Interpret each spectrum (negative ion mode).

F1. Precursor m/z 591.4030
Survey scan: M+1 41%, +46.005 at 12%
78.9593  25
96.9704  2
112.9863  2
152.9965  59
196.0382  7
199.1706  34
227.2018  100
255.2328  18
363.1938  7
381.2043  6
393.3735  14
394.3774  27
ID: [M-H]- of PA 14:0_14:0, C31H61O8P (rule-based lipid annotation). Elutes at 16.5 min. Energy setting: 30.
Peak formulas, by exact mass: 78.9593: O3P- | 152.9965: C3H6O5P- | 199.1706: C12H23O2- | 227.2018: C14H27O2- | 255.2328: C16H31O2- | 363.1938: C17H32O6P- | 381.2043: C17H34O7P- | 393.3735: C26H49O2- loss of C5H11O6P

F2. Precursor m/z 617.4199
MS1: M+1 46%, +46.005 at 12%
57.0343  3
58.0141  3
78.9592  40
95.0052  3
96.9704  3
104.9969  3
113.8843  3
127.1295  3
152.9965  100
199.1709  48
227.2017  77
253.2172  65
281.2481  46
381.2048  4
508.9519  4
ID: PA 30:1, C33H63O8P, [M-H]-; phosphatidic acid by its class-specific fragments. Elutes at 16.5 min. Energy setting: 30.
Peak formulas, by exact mass: 78.9592: O3P- | 152.9965: C3H6O5P- | 199.1709: C12H23O2- | 227.2017: C14H27O2- | 253.2172: C16H29O2- | 281.2481: C18H33O2-

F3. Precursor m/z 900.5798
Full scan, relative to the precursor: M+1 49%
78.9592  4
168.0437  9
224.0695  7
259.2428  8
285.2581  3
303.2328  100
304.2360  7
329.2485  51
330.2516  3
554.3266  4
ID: C51H83NO10P-; most likely C50H82NO8P as [M+HCOO]-. No structure assigned. Likely class: Glycerophospholipids. (p = 0.96). Elutes at 16.6 min. Energy setting: 30.
Peak formulas, by exact mass: 168.0437: C4H11NO4P- | 224.0695: C7H15NO5P- | 259.2428: C19H31- | 303.2328: C20H31O2- | 329.2485: C22H33O2-

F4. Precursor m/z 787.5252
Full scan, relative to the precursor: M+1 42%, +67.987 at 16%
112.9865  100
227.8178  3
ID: The ion is C39H77N2NaO10P-. Another ion of the same compound would help confirm this. (p = 0.93). Elutes at 16.6 min. Energy setting: 30.
Peak formulas, by exact mass: 112.9865: C2H2NaO4-

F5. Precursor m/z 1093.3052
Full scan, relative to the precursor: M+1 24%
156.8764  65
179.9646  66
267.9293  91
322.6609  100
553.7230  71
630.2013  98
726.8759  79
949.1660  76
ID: No confident match or formula. Elutes at 16.6 min. Energy setting: 30.

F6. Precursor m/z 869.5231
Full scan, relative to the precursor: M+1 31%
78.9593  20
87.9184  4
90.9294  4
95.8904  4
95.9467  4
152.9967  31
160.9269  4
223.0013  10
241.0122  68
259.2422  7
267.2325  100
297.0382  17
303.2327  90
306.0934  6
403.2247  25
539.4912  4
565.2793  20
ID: Head-group and chain ions give phosphatidylinositol: PI 17:1_20:4, C46H79O13P, [M-H]-. Elutes at 16.6 min. Energy setting: 30.
Peak formulas, by exact mass: 78.9593: O3P- | 152.9967: C3H6O5P- | 223.0013: C6H8O7P- | 241.0122: C6H10O8P- | 259.2422: C19H31- | 267.2325: C17H31O2- | 297.0382: C9H14O9P- | 303.2327: C20H31O2- | 403.2247: C20H36O6P- | 565.2793: C26H46O11P-

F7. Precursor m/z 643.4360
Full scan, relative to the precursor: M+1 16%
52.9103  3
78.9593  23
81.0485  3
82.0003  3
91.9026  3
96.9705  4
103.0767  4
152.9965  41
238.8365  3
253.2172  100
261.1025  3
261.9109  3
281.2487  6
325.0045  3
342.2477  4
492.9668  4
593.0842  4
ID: Head-group and chain ions give phosphatidic acid: PA 16:1_16:1, C35H65O8P, [M-H]-. Elutes at 16.7 min. Energy setting: 30.
Peak formulas, by exact mass: 78.9593: O3P- | 96.9705: H2O4P- | 152.9965: C3H6O5P- | 253.2172: C16H29O2- | 281.2487: C18H33O2-

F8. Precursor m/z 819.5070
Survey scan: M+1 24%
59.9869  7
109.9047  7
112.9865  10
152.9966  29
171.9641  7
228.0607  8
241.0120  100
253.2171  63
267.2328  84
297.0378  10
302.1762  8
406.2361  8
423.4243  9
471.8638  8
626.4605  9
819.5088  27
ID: [M-H]- of PI 16:1_17:1, C42H77O13P (rule-based lipid annotation). Chain lengths come from the fragments; sn-positions and double-bond positions are open. Elutes at 16.7 min. Energy setting: 30.
Peak formulas, by exact mass: 152.9966: C3H6O5P- | 241.0120: C6H10O8P- | 253.2171: C16H29O2- | 267.2328: C17H31O2- | 297.0378: C9H14O9P- | 819.5088: precursor

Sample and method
Species: Homo sapiens
MS platform: Thermo Q Exactive Orbitrap
Run details: material: pancreatic cancer cells; extract: methanol/MTBE/water lipid extraction (upper MTBE phase); strain: MiaPaCa-2; chromatography: Reversed phase; Cadenza CD-C18 HPLC column (3.0 μm) 2.0 mm i.d. x 150 mm length (Imtakt, CD025)
Study: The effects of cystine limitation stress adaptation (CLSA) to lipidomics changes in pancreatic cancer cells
